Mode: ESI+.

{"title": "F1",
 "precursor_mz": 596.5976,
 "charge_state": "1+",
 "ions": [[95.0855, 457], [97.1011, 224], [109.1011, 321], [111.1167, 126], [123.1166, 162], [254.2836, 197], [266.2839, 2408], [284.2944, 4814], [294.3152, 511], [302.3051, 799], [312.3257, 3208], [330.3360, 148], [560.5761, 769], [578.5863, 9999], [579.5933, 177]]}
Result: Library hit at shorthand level: Cer 38:0;O2 | C38H77NO3 | [M+H]+. Retention time: 63.1 min.
Assigned peaks: 578.5863: C38H76NO2+ loss of H2O; 560.5761: C38H74NO+ loss of 2 H2O; 330.3360: C20H44NO2+; 312.3257: C20H42NO+; 302.3051: C18H40NO2+; 294.3152: C20H40N+; 284.2944: C18H38NO+; 266.2839: C18H36N+; 254.2836: C17H36N+; 123.1166: C9H15+; 111.1167: C8H15+; 109.1011: C8H13+; 97.1011: C7H13+; 95.0855: C7H11+

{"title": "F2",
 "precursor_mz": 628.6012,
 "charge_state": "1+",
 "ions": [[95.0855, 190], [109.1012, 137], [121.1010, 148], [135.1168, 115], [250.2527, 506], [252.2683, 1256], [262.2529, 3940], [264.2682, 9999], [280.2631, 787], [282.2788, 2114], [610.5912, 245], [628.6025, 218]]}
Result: The ion is C42H78NO2+. Class: Sphingolipids. Confidence 0.99. Retention time: 62.9 min.
Assigned peaks: 628.6025: C42H78NO2+ precursor; 282.2788: C18H36NO+; 280.2631: C18H34NO+; 264.2682: C18H34N+; 262.2529: C18H32N+; 252.2683: C17H34N+; 250.2527: C17H32N+

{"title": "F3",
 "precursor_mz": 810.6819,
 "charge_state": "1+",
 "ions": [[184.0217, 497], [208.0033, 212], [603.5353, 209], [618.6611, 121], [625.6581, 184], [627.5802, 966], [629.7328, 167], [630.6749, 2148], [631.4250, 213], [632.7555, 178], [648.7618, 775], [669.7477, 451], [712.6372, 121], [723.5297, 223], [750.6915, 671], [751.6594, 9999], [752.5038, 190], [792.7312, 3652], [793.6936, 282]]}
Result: Not annotated. Retention time: 62.0 min.

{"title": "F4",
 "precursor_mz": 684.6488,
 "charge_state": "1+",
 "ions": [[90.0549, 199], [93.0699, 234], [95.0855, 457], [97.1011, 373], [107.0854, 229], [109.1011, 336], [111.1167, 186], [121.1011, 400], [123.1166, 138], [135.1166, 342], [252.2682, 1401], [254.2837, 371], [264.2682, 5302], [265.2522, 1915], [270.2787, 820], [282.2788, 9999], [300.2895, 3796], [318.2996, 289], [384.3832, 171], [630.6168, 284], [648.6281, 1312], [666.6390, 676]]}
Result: The ion is C42H86NO5+. Confidence 1.00. Retention time: 64.4 min.
Assigned peaks: 666.6390: C42H84NO4+ loss of H2O; 648.6281: C42H82NO3+ loss of 2 H2O; 300.2895: C18H38NO2+; 282.2788: C18H36NO+; 270.2787: C17H36NO+; 265.2522: C18H33O+; 264.2682: C18H34N+; 252.2682: C17H34N+; 121.1011: C9H13+; 95.0855: C7H11+

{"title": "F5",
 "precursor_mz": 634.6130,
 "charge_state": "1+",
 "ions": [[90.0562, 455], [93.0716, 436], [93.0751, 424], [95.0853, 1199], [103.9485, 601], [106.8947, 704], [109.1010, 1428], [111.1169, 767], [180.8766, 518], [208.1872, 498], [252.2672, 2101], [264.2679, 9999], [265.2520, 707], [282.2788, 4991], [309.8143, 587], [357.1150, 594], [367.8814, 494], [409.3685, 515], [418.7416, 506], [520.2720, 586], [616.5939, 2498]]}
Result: Level 3: Cer 18:1;O2/23:1 | C41H79NO3 | [M+H]+. Retention time: 63.5 min.
Assigned peaks: 409.3685: C26H49O3+; 282.2788: C18H36NO+; 265.2520: C18H33O+; 264.2679: C18H34N+; 252.2672: C17H34N+; 111.1169: C8H15+; 109.1010: C8H13+; 95.0853: C7H11+

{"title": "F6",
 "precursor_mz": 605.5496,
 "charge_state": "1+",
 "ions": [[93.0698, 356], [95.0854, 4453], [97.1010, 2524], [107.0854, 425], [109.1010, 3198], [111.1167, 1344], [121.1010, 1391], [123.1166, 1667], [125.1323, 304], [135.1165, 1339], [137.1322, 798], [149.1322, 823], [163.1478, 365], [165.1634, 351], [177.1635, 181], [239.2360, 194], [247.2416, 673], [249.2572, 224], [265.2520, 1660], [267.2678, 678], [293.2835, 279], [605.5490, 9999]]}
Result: Likely formula C39H74O5 ([M+H-H2O]+, ion C39H73O4+). Confidence 0.95. Retention time: 64.1 min.
Assigned peaks: 605.5490: C39H73O4+ precursor; 293.2835: C20H37O+; 267.2678: C18H35O+; 265.2520: C18H33O+; 249.2572: C18H33+; 247.2416: C18H31+; 239.2360: C16H31O+; 177.1635: C13H21+; 165.1634: C12H21+; 163.1478: C12H19+; 149.1322: C11H17+; 137.1322: C10H17+; 135.1165: C10H15+; 125.1323: C9H17+; 123.1166: C9H15+; 121.1010: C9H13+; 111.1167: C8H15+; 109.1010: C8H13+; 107.0854: C8H11+; 97.1010: C7H13+; 95.0854: C7H11+; 93.0698: C7H9+

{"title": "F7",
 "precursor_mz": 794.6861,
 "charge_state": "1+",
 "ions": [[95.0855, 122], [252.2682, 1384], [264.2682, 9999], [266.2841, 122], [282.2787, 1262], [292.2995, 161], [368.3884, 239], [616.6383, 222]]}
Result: Likely formula C48H93NO8 ([M+H-H2O]+, ion C48H92NO7+). Class: Sphingolipids. Confidence 0.98. Retention time: 64.2 min.
Assigned peaks: 282.2787: C18H36NO+; 264.2682: C18H34N+; 252.2682: C17H34N+

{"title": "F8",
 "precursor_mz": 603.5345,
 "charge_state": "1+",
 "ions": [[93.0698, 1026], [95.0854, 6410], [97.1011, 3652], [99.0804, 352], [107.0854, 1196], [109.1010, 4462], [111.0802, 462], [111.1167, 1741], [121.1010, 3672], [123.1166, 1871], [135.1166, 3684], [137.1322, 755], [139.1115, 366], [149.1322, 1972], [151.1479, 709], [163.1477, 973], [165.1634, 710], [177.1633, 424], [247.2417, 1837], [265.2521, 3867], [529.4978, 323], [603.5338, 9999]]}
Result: Likely formula C39H72O5 ([M+H-H2O]+, ion C39H71O4+). Confidence 0.96. Retention time: 62.2 min.
Assigned peaks: 603.5338: C39H71O4+ precursor; 529.4978: C36H65O2+ loss of C3H6O2; 265.2521: C18H33O+; 247.2417: C18H31+; 177.1633: C13H21+; 165.1634: C12H21+; 163.1477: C12H19+; 151.1479: C11H19+; 149.1322: C11H17+; 139.1115: C9H15O+; 137.1322: C10H17+; 135.1166: C10H15+; 123.1166: C9H15+; 121.1010: C9H13+; 111.1167: C8H15+; 111.0802: C7H11O+; 109.1010: C8H13+; 107.0854: C8H11+; 99.0804: C6H11O+; 97.1011: C7H13+; 95.0854: C7H11+; 93.0698: C7H9+

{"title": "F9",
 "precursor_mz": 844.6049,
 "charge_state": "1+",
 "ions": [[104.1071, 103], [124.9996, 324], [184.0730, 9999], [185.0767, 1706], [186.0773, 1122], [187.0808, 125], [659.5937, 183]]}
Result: Likely formula C46H86NO10P ([M+H]+, ion C46H87NO10P+). Confidence 0.97. Retention time: 63.7 min.
Assigned peaks: 184.0730: C5H15NO4P+

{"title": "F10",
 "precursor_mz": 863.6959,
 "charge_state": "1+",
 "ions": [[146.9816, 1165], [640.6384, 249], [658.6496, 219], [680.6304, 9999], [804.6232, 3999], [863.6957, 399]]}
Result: Likely formula C49H97N2O6P ([M+Na]+, ion C49H97N2NaO6P+). Class: Sphingolipids. Confidence 0.98. Retention time: 63.6 min.
Assigned peaks: 863.6957: C49H97N2NaO6P+ precursor; 804.6232: C46H88NNaO6P+ loss of C3H9N; 146.9816: C2H5NaO4P+

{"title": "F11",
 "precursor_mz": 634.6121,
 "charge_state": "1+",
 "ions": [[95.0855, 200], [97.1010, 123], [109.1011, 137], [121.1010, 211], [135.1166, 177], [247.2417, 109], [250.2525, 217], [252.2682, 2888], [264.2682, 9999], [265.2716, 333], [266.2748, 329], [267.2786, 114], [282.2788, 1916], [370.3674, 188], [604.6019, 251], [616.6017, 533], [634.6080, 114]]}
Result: Cer 18:1;O2/23:1, C41H79NO3, [M+H]+; ceramide by its class-specific fragments. Retention time: 64.5 min.
Assigned peaks: 634.6080: C41H80NO3+ precursor; 616.6017: C41H78NO2+ loss of H2O; 282.2788: C18H36NO+; 264.2682: C18H34N+; 252.2682: C17H34N+

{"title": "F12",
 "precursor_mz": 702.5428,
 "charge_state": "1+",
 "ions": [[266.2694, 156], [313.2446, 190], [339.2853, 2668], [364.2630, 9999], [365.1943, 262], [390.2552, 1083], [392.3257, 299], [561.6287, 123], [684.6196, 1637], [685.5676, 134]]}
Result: The ion is C39H77NO7P+. Confidence 0.97. Retention time: 61.7 min.
Assigned peaks: 364.2630: C25H34NO+

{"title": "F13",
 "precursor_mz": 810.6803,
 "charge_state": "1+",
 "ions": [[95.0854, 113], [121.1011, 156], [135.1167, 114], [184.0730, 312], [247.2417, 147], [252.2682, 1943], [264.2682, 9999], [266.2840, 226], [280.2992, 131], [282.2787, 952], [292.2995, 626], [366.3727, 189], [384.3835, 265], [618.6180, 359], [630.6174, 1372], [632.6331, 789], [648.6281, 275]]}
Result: Lipid: HexCer 18:1;O2/24:1 (C48H91NO8, [M+H]+). Retention time: 63.5 min.
Assigned peaks: 632.6331: C42H82NO2+; 630.6174: C42H80NO2+; 292.2995: C20H38N+; 282.2787: C18H36NO+; 264.2682: C18H34N+; 252.2682: C17H34N+

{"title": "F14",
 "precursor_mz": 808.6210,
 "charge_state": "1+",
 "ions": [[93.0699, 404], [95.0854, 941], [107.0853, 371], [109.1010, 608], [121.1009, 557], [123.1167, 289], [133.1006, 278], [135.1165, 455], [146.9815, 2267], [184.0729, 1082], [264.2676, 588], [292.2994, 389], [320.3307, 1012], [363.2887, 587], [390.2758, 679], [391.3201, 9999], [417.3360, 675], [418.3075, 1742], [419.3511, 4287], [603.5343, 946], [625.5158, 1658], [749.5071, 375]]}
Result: The ion is C47H87NO7P+. Class: Glycerophospholipids. Confidence 0.96. Retention time: 62.8 min.
Assigned peaks: 603.5343: C39H71O4+; 419.3511: C27H47O3+; 418.3075: C22H45NO4P+; 417.3360: C27H45O3+; 391.3201: C25H43O3+; 390.2758: C20H41NO4P+; 363.2887: C23H39O3+; 320.3307: C22H42N+; 264.2676: C18H34N+; 184.0729: C5H15NO4P+; 135.1165: C10H15+; 121.1009: C9H13+; 109.1010: C8H13+; 95.0854: C7H11+; 93.0699: C7H9+

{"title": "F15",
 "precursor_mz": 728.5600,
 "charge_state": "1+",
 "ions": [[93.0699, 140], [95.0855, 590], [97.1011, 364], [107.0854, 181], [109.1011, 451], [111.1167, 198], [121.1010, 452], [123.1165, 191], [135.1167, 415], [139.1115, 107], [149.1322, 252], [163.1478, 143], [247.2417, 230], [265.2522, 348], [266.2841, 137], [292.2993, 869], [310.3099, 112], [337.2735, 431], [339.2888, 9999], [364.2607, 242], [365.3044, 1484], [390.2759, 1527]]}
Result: Likely formula C41H78NO7P ([M+H]+, ion C41H79NO7P+). Confidence 0.98. Retention time: 61.6 min.
Assigned peaks: 390.2759: C20H41NO4P+; 365.3044: C23H41O3+; 339.2888: C21H39O3+; 337.2735: C21H37O3+; 292.2993: C20H38N+; 135.1167: C10H15+; 121.1010: C9H13+; 109.1011: C8H13+; 95.0855: C7H11+

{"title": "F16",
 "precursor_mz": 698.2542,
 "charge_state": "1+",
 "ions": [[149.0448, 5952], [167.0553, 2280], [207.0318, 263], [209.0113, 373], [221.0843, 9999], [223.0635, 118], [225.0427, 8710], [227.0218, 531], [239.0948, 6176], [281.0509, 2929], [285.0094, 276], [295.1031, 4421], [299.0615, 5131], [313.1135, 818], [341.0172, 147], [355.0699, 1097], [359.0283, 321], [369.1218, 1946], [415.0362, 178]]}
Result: No confident match or formula. Retention time: 64.3 min.

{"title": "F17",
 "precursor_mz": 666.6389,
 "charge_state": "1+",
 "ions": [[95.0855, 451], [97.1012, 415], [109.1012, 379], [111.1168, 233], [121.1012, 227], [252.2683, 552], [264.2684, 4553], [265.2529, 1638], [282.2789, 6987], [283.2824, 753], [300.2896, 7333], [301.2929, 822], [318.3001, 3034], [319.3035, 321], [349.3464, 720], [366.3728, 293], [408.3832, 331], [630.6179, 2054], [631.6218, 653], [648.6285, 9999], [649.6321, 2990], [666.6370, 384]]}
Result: Likely formula C42H83NO4 ([M+H]+, ion C42H84NO4+). Class: Sphingolipids. Confidence 0.99. Retention time: 63.2 min.
Assigned peaks: 666.6370: C42H84NO4+ precursor; 648.6285: C42H82NO3+ loss of H2O; 630.6179: C42H80NO2+ loss of 2 H2O; 349.3464: C24H45O+; 318.3001: C18H40NO3+; 300.2896: C18H38NO2+; 282.2789: C18H36NO+; 265.2529: C18H33O+; 264.2684: C18H34N+; 252.2683: C17H34N+; 97.1012: C7H13+; 95.0855: C7H11+

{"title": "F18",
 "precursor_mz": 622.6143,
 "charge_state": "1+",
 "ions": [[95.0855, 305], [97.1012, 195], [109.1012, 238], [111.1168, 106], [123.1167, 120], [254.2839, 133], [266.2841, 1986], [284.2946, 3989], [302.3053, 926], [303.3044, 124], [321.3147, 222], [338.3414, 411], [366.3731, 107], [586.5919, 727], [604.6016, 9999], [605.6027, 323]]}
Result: Likely formula C40H79NO3 ([M+H]+, ion C40H80NO3+). Confidence 0.98. Retention time: 63.1 min.
Assigned peaks: 604.6016: C40H78NO2+ loss of H2O; 586.5919: C40H76NO+ loss of 2 H2O; 338.3414: C22H44NO+; 302.3053: C18H40NO2+; 284.2946: C18H38NO+; 266.2841: C18H36N+

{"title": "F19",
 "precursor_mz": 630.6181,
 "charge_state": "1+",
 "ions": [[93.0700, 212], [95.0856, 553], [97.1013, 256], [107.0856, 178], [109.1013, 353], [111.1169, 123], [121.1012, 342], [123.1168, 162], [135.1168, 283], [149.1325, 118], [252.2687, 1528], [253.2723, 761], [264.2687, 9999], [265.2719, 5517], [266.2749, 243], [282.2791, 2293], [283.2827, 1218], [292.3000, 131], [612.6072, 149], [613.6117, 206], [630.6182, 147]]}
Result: [M+H-H2O]+ of Cer 18:1;O2/24:1, C42H81NO3 (rule-based lipid annotation). Double-bond positions are not determined. Retention time: 64.3 min.
Assigned peaks: 630.6182: C42H80NO2+ precursor; 282.2791: C18H36NO+; 264.2687: C18H34N+; 252.2687: C17H34N+; 95.0856: C7H11+

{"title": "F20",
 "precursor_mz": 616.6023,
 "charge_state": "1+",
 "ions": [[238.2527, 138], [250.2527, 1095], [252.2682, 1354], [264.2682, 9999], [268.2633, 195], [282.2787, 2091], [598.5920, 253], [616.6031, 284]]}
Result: Head-group and chain ions give ceramide: Cer 18:1;O2/23:1, C41H79NO3, [M+H-H2O]+. Retention time: 63.5 min.
Assigned peaks: 616.6031: C41H78NO2+ precursor; 282.2787: C18H36NO+; 264.2682: C18H34N+; 252.2682: C17H34N+; 250.2527: C17H32N+

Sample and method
Source: Homo sapiens
Mass spectrometer: LTQ Orbitrap Velos
Sample metadata: method: lipidomics, positive mode, LTQ Orbitrap Velos, HSS T3 column; treatment: icMERS-CoV infection; extract: MPLEx chloroform/methanol, organic phase; time: 0 h; material: primary human airway epithelial cells
Data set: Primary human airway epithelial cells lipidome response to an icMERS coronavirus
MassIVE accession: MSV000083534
